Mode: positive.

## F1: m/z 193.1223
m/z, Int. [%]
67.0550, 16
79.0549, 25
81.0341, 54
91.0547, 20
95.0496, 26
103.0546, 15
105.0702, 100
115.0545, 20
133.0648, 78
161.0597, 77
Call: Composition C12H17O2+; not identified further. Estimated probability 0.99. Collision energy 27.5.
Peak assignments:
67.0550 = C5H7+
79.0549 = C6H7+
81.0341 = C5H5O+
91.0547 = C7H7+
95.0496 = C6H7O+ loss of C6H10O
103.0546 = C8H7+ loss of C4H10O2
105.0702 = C8H9+ loss of C4H8O2
115.0545 = C9H7+ loss of C3H10O2
133.0648 = C9H9O+ loss of C3H8O

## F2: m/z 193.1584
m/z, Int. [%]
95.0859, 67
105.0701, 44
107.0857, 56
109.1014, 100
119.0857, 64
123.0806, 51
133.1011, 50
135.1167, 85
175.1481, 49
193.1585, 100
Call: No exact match. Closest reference: 12-Hydroxy lauric acid, O=C(O)CCCCCCCCCCCO ([M+H-2H2O]+ 181.1587), shifted by +12.0000 (+C). That gives C13H21O+. The link is tentative. Collision energy 27.5.
Peak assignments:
95.0859 = C7H11+ loss of C6H10O
105.0701 = C8H9+ loss of C5H12O
107.0857 = C8H11+ loss of C5H10O
109.1014 = C8H13+ loss of C5H8O
119.0857 = C9H11+ loss of C4H10O
123.0806 = C8H11O+ loss of C5H10
133.1011 = C10H13+ loss of C3H8O
135.1167 = C10H15+ loss of C3H6O
175.1481 = C13H19+ loss of H2O
193.1585 = precursor

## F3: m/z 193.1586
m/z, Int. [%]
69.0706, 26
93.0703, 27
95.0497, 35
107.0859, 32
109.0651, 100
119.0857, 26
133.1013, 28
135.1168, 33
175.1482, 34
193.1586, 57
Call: Composition C13H21O+; not identified further. Estimated probability 1.00. Collision energy 27.5.
Possible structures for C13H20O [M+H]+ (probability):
39% Ionone, CC(=O)C=CC1C(C)=CCCC1(C)C
10% pseudoionone, CC(=O)C=CC=C(C)CCC=C(C)C
4% 7-methyl-4-propan-2-yl-1,3,3a,4,5,7a-hexahydroinden-2-one, CC1=CCC(C(C)C)C2CC(=O)CC12
47% none of these
Peak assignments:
69.0706 = C5H9+
93.0703 = C7H9+
95.0497 = C6H7O+ loss of C7H14
107.0859 = C8H11+ loss of C5H10O
109.0651 = C7H9O+ loss of C6H12
119.0857 = C9H11+ loss of C4H10O
133.1013 = C10H13+ loss of C3H8O
135.1168 = C10H15+ loss of C3H6O
175.1482 = C13H19+ loss of H2O
193.1586 = precursor

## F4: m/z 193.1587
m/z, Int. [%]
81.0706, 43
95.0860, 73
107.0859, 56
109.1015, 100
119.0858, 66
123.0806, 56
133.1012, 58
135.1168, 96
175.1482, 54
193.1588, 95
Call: Composition C13H21O+; not identified further. Estimated probability 1.00. Collision energy 27.5.
Possible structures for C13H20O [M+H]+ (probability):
12% Ionone, CC(=O)C=CC1C(C)=CCCC1(C)C
88% none of these
Peak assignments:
81.0706 = C6H9+
95.0860 = C7H11+ loss of C6H10O
107.0859 = C8H11+ loss of C5H10O
109.1015 = C8H13+ loss of C5H8O
119.0858 = C9H11+ loss of C4H10O
123.0806 = C8H11O+ loss of C5H10
133.1012 = C10H13+ loss of C3H8O
135.1168 = C10H15+ loss of C3H6O
175.1482 = C13H19+ loss of H2O
193.1588 = precursor

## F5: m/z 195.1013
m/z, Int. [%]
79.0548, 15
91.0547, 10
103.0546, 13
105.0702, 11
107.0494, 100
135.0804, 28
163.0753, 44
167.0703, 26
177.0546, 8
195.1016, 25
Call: Composition C11H15O3+; not identified further. Estimated probability 1.00. Collision energy 27.5.
Possible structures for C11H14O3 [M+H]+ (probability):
15% 2,6-Dimethoxy-4-(1-propenyl)phenol, CC=Cc1cc(OC)c(O)c(OC)c1
85% none of these
Peak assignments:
79.0548 = C6H7+
91.0547 = C7H7+
103.0546 = C8H7+ loss of C3H8O3
105.0702 = C8H9+ loss of C3H6O3
107.0494 = C7H7O+ loss of C4H8O2
135.0804 = C9H11O+ loss of C2H4O2
163.0753 = C10H11O2+ loss of CH4O
167.0703 = C9H11O3+ loss of C2H4
195.1016 = precursor

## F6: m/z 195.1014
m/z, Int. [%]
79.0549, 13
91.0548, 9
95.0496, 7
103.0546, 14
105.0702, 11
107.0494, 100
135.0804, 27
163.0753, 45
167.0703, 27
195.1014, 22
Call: Composition C11H15O3+; not identified further. Estimated probability 1.00. Collision energy 27.5.
Peak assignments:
79.0549 = C6H7+
91.0548 = C7H7+
95.0496 = C6H7O+
103.0546 = C8H7+ loss of C3H8O3
105.0702 = C8H9+ loss of C3H6O3
107.0494 = C7H7O+ loss of C4H8O2
135.0804 = C9H11O+ loss of C2H4O2
163.0753 = C10H11O2+ loss of CH4O
167.0703 = C9H11O3+ loss of C2H4
195.1014 = precursor

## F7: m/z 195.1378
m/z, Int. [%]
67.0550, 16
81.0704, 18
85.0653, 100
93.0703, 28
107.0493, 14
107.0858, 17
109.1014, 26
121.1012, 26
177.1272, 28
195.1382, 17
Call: Composition C12H19O2+; not identified further. Estimated probability 1.00. Collision energy 27.5.
Peak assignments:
67.0550 = C5H7+
81.0704 = C6H9+
85.0653 = C5H9O+
93.0703 = C7H9+
107.0493 = C7H7O+ loss of C5H12O
107.0858 = C8H11+ loss of C4H8O2
109.1014 = C8H13+ loss of C4H6O2
121.1012 = C9H13+ loss of C3H6O2
177.1272 = C12H17O+ loss of H2O
195.1382 = precursor

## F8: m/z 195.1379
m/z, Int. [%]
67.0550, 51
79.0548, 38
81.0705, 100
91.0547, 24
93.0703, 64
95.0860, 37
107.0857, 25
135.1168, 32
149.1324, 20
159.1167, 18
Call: Composition C12H19O2+; not identified further. Estimated probability 1.00. Collision energy 27.5.
Peak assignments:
67.0550 = C5H7+
79.0548 = C6H7+
81.0705 = C6H9+
91.0547 = C7H7+
93.0703 = C7H9+
95.0860 = C7H11+
107.0857 = C8H11+ loss of C4H8O2
135.1168 = C10H15+ loss of C2H4O2
149.1324 = C11H17+ loss of CH2O2
159.1167 = C12H15+ loss of 2 H2O

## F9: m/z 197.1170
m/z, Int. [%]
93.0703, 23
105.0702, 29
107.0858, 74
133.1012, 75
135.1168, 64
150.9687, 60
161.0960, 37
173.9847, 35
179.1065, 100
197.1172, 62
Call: Level 3: C11H16O3 | [M+H]+ | Loliolide or isomer | CC1(C)CC(O)CC2(C)OC(=O)C=C12. Collision energy 27.5.
Peak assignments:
93.0703 = C7H9+
105.0702 = C8H9+ loss of C3H8O3
107.0858 = C8H11+ loss of C3H6O3
133.1012 = C10H13+ loss of CH2O2 + H2O
135.1168 = C10H15+ loss of CH2O3
161.0960 = C11H13O+ loss of 2 H2O
179.1065 = C11H15O2+ loss of H2O
197.1172 = precursor

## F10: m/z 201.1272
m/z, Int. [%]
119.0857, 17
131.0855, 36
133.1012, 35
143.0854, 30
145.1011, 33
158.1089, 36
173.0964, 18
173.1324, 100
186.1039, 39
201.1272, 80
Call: Composition C14H17O+; not identified further. Estimated probability 1.00. Collision energy 27.5.
Peak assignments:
119.0857 = C9H11+ loss of C5H6O
131.0855 = C10H11+ loss of C4H6O
133.1012 = C10H13+ loss of C4H4O
143.0854 = C11H11+ loss of C3H6O
145.1011 = C11H13+ loss of C3H4O
158.1089 = C12H14+•
173.0964 = C12H13O+ loss of C2H4
173.1324 = C13H17+ loss of CO
186.1039 = C13H14O+•
201.1272 = precursor

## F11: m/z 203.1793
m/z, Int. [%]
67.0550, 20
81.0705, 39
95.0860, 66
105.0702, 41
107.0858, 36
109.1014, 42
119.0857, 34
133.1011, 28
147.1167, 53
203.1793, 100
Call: Composition C15H23+; not identified further. Estimated probability 1.00. Collision energy 27.5.
Peak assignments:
67.0550 = C5H7+
81.0705 = C6H9+
95.0860 = C7H11+
105.0702 = C8H9+ loss of C7H14
107.0858 = C8H11+ loss of C7H12
109.1014 = C8H13+ loss of C7H10
119.0857 = C9H11+ loss of C6H12
133.1011 = C10H13+ loss of C5H10
147.1167 = C11H15+ loss of C4H8
203.1793 = precursor

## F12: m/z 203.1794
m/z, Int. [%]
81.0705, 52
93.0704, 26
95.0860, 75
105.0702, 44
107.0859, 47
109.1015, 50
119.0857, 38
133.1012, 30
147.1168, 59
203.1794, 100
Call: Composition C15H23+; not identified further. Estimated probability 1.00. Collision energy 27.5.
Peak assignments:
81.0705 = C6H9+
93.0704 = C7H9+
95.0860 = C7H11+
105.0702 = C8H9+ loss of C7H14
107.0859 = C8H11+ loss of C7H12
109.1015 = C8H13+ loss of C7H10
119.0857 = C9H11+ loss of C6H12
133.1012 = C10H13+ loss of C5H10
147.1168 = C11H15+ loss of C4H8
203.1794 = precursor

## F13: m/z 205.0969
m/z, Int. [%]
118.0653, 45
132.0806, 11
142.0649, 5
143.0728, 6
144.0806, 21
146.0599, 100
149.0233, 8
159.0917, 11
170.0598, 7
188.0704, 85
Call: Tryptophan, C11H12N2O2, [M+H]+, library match (level 2). SMILES NC(Cc1c[nH]c2ccccc12)C(=O)O. Collision energy 27.5.
Peak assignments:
118.0653 = C8H8N+ loss of C3H5NO2
132.0806 = C9H10N+ loss of C2H3NO2
142.0649 = C10H8N+ loss of CH5NO2
144.0806 = C10H10N+ loss of CH3NO2
146.0599 = C9H8NO+ loss of C2H5NO
159.0917 = C10H11N2+ tryptophan immonium
170.0598 = C11H8NO+ loss of H2O + NH3
188.0704 = C11H10NO2+ loss of NH3

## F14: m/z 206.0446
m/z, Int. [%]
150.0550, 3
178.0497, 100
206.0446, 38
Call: Likely formula C10H7NO4 ([M+H]+, ion C10H8NO4+). Class: Quinolines and derivatives. Estimated probability 0.99. Collision energy 27.5.
Possible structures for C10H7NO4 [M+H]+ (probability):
36% xanthurenic acid, O=C(O)c1cc(O)c2cccc(O)c2n1
4% 6-hydroxykynurenic acid, O=C(O)c1cc(=O)c2cc(O)ccc2[nH]1
60% none of these
Peak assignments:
178.0497 = C9H8NO3+ loss of CO
206.0446 = precursor

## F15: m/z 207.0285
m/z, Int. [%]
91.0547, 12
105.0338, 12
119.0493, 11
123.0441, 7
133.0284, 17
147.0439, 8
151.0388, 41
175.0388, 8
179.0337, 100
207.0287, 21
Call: Composition C10H7O5+; not identified further. Estimated probability 0.99. Collision energy 27.5.
Peak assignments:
91.0547 = C7H7+
105.0338 = C7H5O+
119.0493 = C8H7O+ loss of C2O4
123.0441 = C7H7O2+ loss of C3O3
133.0284 = C8H5O2+ loss of C2H2O3
151.0388 = C8H7O3+ loss of C2O2
179.0337 = C9H7O4+ loss of CO
207.0287 = precursor

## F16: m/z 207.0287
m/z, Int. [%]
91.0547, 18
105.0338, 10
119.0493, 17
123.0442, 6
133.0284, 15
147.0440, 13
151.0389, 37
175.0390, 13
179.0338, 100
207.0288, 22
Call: Composition C10H7O5+; not identified further. Estimated probability 0.99. Collision energy 27.5.
Peak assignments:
91.0547 = C7H7+
105.0338 = C7H5O+
119.0493 = C8H7O+ loss of C2O4
123.0442 = C7H7O2+ loss of C3O3
133.0284 = C8H5O2+ loss of C2H2O3
151.0389 = C8H7O3+ loss of C2O2
179.0338 = C9H7O4+ loss of CO
207.0288 = precursor

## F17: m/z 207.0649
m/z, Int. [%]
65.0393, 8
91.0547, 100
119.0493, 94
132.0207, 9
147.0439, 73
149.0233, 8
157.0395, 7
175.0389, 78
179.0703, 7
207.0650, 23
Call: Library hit: Sinapic acid; C11H12O5; [M+H-H2O]+; C(=CC(=O)O)c1cc(OC)c(O)c(OC)c1. Class: Phenylpropanoids and polyketides > Cinnamic acids and derivatives. Collision energy 27.5.
Peak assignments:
65.0393 = C5H5+
91.0547 = C7H7+ benzyl/tropylium
119.0493 = C8H7O+ loss of C3H4O3
147.0439 = C9H7O2+ coumaroyl acylium
149.0233 = C8H5O3+ loss of C3H6O
175.0389 = C10H7O3+ loss of CH4O
179.0703 = C10H11O3+ loss of CO
207.0650 = precursor

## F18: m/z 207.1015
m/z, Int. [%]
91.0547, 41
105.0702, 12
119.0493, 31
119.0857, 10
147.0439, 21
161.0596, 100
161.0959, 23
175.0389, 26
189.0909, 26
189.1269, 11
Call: Composition C12H15O3+; not identified further. Estimated probability 1.00. Collision energy 27.5.
Peak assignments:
91.0547 = C7H7+
105.0702 = C8H9+
119.0493 = C8H7O+ loss of C4H8O2
119.0857 = C9H11+ loss of C3H4O3
147.0439 = C9H7O2+ loss of C3H8O
161.0596 = C10H9O2+ loss of C2H6O
161.0959 = C11H13O+ loss of CH2O2
189.0909 = C12H13O2+ loss of H2O

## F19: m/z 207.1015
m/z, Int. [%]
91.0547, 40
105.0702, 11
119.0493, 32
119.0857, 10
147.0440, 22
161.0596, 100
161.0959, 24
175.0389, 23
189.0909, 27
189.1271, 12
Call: Composition C12H15O3+; not identified further. Estimated probability 1.00. Collision energy 27.5.
Peak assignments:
91.0547 = C7H7+
105.0702 = C8H9+
119.0493 = C8H7O+ loss of C4H8O2
119.0857 = C9H11+ loss of C3H4O3
147.0440 = C9H7O2+ loss of C3H8O
161.0596 = C10H9O2+ loss of C2H6O
161.0959 = C11H13O+ loss of CH2O2
189.0909 = C12H13O2+ loss of H2O

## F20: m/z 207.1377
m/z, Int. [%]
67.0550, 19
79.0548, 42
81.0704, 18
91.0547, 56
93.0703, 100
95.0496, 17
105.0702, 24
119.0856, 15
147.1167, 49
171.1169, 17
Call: Composition C13H19O2+; not identified further. Estimated probability 1.00. Collision energy 27.5.
Peak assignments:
67.0550 = C5H7+
79.0548 = C6H7+
81.0704 = C6H9+
91.0547 = C7H7+
93.0703 = C7H9+
95.0496 = C6H7O+
105.0702 = C8H9+
119.0856 = C9H11+ loss of C4H8O2
147.1167 = C11H15+ loss of C2H4O2
171.1169 = C13H15+ loss of 2 H2O

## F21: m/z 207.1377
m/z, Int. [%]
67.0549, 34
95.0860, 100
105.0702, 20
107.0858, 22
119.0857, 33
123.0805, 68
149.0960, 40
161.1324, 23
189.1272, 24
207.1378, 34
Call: Composition C13H19O2+; not identified further. Estimated probability 1.00. Collision energy 27.5.
Possible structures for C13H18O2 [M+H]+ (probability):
8% 4-Oxo-b-ionone, CC(=O)C=CC1=C(C)C(=O)CCC1(C)C
5% 3,5,5-trimethyl-4-[(E)-3-oxobut-1-enyl]cyclohex-2-en-1-one, CC(=O)C=CC1C(C)=CC(=O)CC1(C)C
87% none of these
Peak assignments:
67.0549 = C5H7+
95.0860 = C7H11+
105.0702 = C8H9+
107.0858 = C8H11+
119.0857 = C9H11+ loss of C4H8O2
123.0805 = C8H11O+ loss of C5H8O
149.0960 = C10H13O+ loss of C3H6O
161.1324 = C12H17+ loss of CH2O2
189.1272 = C13H17O+ loss of H2O
207.1378 = precursor

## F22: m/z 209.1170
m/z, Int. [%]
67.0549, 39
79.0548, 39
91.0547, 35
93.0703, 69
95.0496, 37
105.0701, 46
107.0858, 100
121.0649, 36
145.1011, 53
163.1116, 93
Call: Composition C12H17O3+; not identified further. Estimated probability 1.00. Collision energy 27.5.
Peak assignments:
67.0549 = C5H7+
79.0548 = C6H7+
91.0547 = C7H7+
93.0703 = C7H9+
95.0496 = C6H7O+
105.0701 = C8H9+
107.0858 = C8H11+
121.0649 = C8H9O+ loss of C4H8O2
145.1011 = C11H13+ loss of CH2O2 + H2O
163.1116 = C11H15O+ loss of CH2O2

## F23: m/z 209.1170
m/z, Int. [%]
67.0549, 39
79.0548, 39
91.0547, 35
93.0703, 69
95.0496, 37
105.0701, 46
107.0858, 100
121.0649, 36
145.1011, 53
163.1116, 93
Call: Composition C12H17O3+; not identified further. Estimated probability 1.00. Collision energy 27.5.
Peak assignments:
67.0549 = C5H7+
79.0548 = C6H7+
91.0547 = C7H7+
93.0703 = C7H9+
95.0496 = C6H7O+
105.0701 = C8H9+
107.0858 = C8H11+
121.0649 = C8H9O+ loss of C4H8O2
145.1011 = C11H13+ loss of CH2O2 + H2O
163.1116 = C11H15O+ loss of CH2O2

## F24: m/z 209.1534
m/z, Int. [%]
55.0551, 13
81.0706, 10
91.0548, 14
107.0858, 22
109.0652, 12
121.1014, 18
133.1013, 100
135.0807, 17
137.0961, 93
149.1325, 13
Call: Composition C13H21O2+; not identified further. Estimated probability 1.00. Collision energy 27.5.
Peak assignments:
55.0551 = C4H7+
81.0706 = C6H9+
91.0548 = C7H7+
107.0858 = C8H11+
109.0652 = C7H9O+
121.1014 = C9H13+ loss of C4H8O2
133.1013 = C10H13+ loss of C3H8O2
135.0807 = C9H11O+ loss of C4H10O
137.0961 = C9H13O+ loss of C4H8O
149.1325 = C11H17+ loss of C2H4O2

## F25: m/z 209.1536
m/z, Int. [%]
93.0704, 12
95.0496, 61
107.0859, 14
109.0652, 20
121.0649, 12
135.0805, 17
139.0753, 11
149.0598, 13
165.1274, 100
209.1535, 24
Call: Composition C13H21O2+; not identified further. Estimated probability 0.99. Collision energy 27.5.
Peak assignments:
93.0704 = C7H9+
95.0496 = C6H7O+
107.0859 = C8H11+
109.0652 = C7H9O+
121.0649 = C8H9O+ loss of C5H12O
135.0805 = C9H11O+ loss of C4H10O
139.0753 = C8H11O2+ loss of C5H10
165.1274 = C11H17O+ loss of C2H4O
209.1535 = precursor

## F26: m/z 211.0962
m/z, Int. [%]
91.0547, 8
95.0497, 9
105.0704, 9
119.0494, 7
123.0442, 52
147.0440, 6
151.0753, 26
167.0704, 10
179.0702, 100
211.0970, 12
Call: Composition C11H15O4+; not identified further. Estimated probability 1.00. Collision energy 27.5.
Peak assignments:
91.0547 = C7H7+
95.0497 = C6H7O+
105.0704 = C8H9+
119.0494 = C8H7O+ loss of C3H8O3
123.0442 = C7H7O2+ loss of C4H8O2
147.0440 = C9H7O2+ loss of C2H8O2
151.0753 = C9H11O2+ loss of C2H4O2
167.0704 = C9H11O3+ loss of C2H4O
179.0702 = C10H11O3+ loss of CH4O
211.0970 = precursor

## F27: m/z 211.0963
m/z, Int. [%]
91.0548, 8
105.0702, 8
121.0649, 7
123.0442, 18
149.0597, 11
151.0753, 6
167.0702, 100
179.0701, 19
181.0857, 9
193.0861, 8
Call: The ion is best explained as C11H15O4+. Collision energy 27.5.
Peak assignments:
91.0548 = C7H7+
105.0702 = C8H9+
121.0649 = C8H9O+ loss of C3H6O3
123.0442 = C7H7O2+ loss of C4H8O2
149.0597 = C9H9O2+ loss of C2H6O2
151.0753 = C9H11O2+ loss of C2H4O2
167.0702 = C9H11O3+ loss of C2H4O
179.0701 = C10H11O3+ loss of CH4O
181.0857 = C10H13O3+ loss of CH2O
193.0861 = C11H13O3+ loss of H2O

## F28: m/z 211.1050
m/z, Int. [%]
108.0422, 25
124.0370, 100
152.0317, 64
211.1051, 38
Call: Likely formula C8H16N2O3 ([M+Na]+, ion C8H16N2NaO3+). Class: Carboxylic acids and derivatives. Estimated probability 0.98. Collision energy 27.5.
Possible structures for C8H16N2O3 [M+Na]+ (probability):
25% DIBOA tetrahexose, C[N+](C)(C)C(CCC(N)=O)C(=O)[O-]
75% none of these
Peak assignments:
108.0422 = C4H7NNaO+
124.0370 = C4H7NNaO2+ loss of C4H9NO
152.0317 = C5H7NNaO3+ loss of C3H9N
211.1051 = precursor

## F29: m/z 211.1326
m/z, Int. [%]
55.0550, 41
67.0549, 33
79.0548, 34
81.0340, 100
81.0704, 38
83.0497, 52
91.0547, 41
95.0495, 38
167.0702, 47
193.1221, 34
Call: Composition C12H19O3+; not identified further. Estimated probability 1.00. Collision energy 27.5.
Possible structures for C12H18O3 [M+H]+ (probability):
47% 2-furan-octanoic acid, O=C(O)CCCCCCCc1ccco1
53% none of these
Peak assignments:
55.0550 = C4H7+
67.0549 = C5H7+
79.0548 = C6H7+
81.0340 = C5H5O+
81.0704 = C6H9+
83.0497 = C5H7O+
91.0547 = C7H7+
95.0495 = C6H7O+
167.0702 = C9H11O3+ loss of C3H8
193.1221 = C12H17O2+ loss of H2O

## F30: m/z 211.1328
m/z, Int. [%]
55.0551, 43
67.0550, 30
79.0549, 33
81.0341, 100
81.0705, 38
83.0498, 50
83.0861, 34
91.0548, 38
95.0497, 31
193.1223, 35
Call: Composition C12H19O3+; not identified further. Estimated probability 1.00. Collision energy 27.5.
Possible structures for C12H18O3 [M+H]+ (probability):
47% 2-furan-octanoic acid, O=C(O)CCCCCCCc1ccco1
53% none of these
Peak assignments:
55.0551 = C4H7+
67.0550 = C5H7+
79.0549 = C6H7+
81.0341 = C5H5O+
81.0705 = C6H9+
83.0498 = C5H7O+
83.0861 = C6H11+
91.0548 = C7H7+
95.0497 = C6H7O+
193.1223 = C12H17O2+ loss of H2O

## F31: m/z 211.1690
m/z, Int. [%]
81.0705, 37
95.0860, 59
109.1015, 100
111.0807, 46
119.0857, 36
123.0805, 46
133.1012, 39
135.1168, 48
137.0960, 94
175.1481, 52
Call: Composition C13H23O2+; not identified further. Estimated probability 1.00. Collision energy 27.5.
Peak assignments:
81.0705 = C6H9+
95.0860 = C7H11+
109.1015 = C8H13+
111.0807 = C7H11O+
123.0805 = C8H11O+ loss of C5H12O
133.1012 = C10H13+ loss of C3H10O2
135.1168 = C10H15+ loss of C3H8O2
137.0960 = C9H13O+ loss of C4H10O
175.1481 = C13H19+ loss of 2 H2O

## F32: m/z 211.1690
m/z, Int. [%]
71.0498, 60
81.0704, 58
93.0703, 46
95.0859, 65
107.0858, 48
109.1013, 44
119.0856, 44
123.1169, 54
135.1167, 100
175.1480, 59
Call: Likely formula C13H22O2 ([M+H]+, ion C13H23O2+). Estimated probability 0.97. Collision energy 27.5.
Peak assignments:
71.0498 = C4H7O+
81.0704 = C6H9+
93.0703 = C7H9+
95.0859 = C7H11+
107.0858 = C8H11+
109.1013 = C8H13+
123.1169 = C9H15+ loss of C4H8O2
135.1167 = C10H15+ loss of C3H8O2
175.1480 = C13H19+ loss of 2 H2O

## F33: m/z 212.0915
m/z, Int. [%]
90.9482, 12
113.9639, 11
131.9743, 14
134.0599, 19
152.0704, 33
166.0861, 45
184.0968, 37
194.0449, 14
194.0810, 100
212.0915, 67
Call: Composition C10H14NO4+; not identified further. Estimated probability 1.00. Collision energy 27.5.
Peak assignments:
134.0599 = C8H8NO+ loss of C2H6O3
152.0704 = C8H10NO2+ loss of C2H4O2
166.0861 = C9H12NO2+ loss of CH2O2
184.0968 = C9H14NO3+ loss of CO
194.0810 = C10H12NO3+ loss of H2O
212.0915 = precursor

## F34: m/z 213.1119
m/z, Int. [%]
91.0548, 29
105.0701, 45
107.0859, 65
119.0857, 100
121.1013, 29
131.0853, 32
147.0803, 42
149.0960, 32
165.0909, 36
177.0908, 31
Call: Likely formula C11H16O4 ([M+H]+, ion C11H17O4+). Estimated probability 0.89. Collision energy 27.5.
Peak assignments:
91.0548 = C7H7+
105.0701 = C8H9+
107.0859 = C8H11+
119.0857 = C9H11+ loss of C2H6O4
121.1013 = C9H13+ loss of C2H4O4
131.0853 = C10H11+ loss of CH6O4
147.0803 = C10H11O+ loss of CH6O3
149.0960 = C10H13O+ loss of CH2O2 + H2O
165.0909 = C10H13O2+ loss of CH4O2
177.0908 = C11H13O2+ loss of 2 H2O

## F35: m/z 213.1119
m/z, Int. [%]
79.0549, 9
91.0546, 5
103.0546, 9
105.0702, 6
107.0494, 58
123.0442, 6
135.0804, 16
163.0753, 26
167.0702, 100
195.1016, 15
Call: Composition C11H17O4+; not identified further. Class: Phenols. Estimated probability 1.00. Collision energy 27.5.
Peak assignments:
79.0549 = C6H7+
91.0546 = C7H7+
103.0546 = C8H7+
105.0702 = C8H9+
107.0494 = C7H7O+
123.0442 = C7H7O2+ loss of C4H10O2
135.0804 = C9H11O+ loss of C2H6O3
163.0753 = C10H11O2+ loss of CH6O2
167.0702 = C9H11O3+ loss of C2H6O
195.1016 = C11H15O3+ loss of H2O

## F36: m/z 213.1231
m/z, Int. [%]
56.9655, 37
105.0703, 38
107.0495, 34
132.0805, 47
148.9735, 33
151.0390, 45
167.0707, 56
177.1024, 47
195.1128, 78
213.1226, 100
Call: Best ion formula, uncertain: C10H17N2O3+. Estimated probability 0.85. Collision energy 27.5.
Peak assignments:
105.0703 = C8H9+
107.0495 = C7H7O+
132.0805 = C9H10N+ loss of CH7NO3
167.0707 = C9H11O3+ loss of CH6N2
177.1024 = C10H13N2O+ loss of 2 H2O
195.1128 = C10H15N2O2+ loss of H2O
213.1226 = precursor

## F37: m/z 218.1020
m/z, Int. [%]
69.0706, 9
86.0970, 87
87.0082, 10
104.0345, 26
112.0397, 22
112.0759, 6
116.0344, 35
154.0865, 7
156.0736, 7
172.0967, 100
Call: Likely formula C9H15NO5 ([M+H]+, ion C9H16NO5+). Class: Carboxylic acids and derivatives. Estimated probability 0.98. Collision energy 27.5.
Possible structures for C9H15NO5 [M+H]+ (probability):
20% 2-[(2-carboxyacetyl)amino]-4-methylpentanoic acid, CC(C)CC(NC(=O)CC(=O)O)C(=O)O (in silico)
80% none of these
Peak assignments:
69.0706 = C5H9+
86.0970 = C5H12N+
87.0082 = C3H3O3+
104.0345 = C3H6NO3+
112.0397 = C5H6NO2+
112.0759 = C6H10NO+
116.0344 = C4H6NO3+
154.0865 = C8H12NO2+ loss of CH2O2 + H2O
172.0967 = C8H14NO3+ loss of CH2O2

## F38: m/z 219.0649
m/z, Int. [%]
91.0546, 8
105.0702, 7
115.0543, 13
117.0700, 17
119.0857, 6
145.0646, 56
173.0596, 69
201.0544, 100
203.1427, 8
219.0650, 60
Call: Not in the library, but it fragments like 8,9-epoxy-14-oxo-germacra-1,10E,4,5Z,7,11-trienolide (C=C1C(=O)OC2C=C(C)CCC=C(C=O)C3OC3C12) offset by -42.0470 = -C3H6. That gives C12H10O4 ([M+H]+). Treat the relationship as a lead only. Collision energy 27.5.
Peak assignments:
105.0702 = C8H9+
117.0700 = C9H9+
145.0646 = C10H9O+ loss of C2H2O3
173.0596 = C11H9O2+ loss of CH2O2
201.0544 = C12H9O3+ loss of H2O
219.0650 = precursor
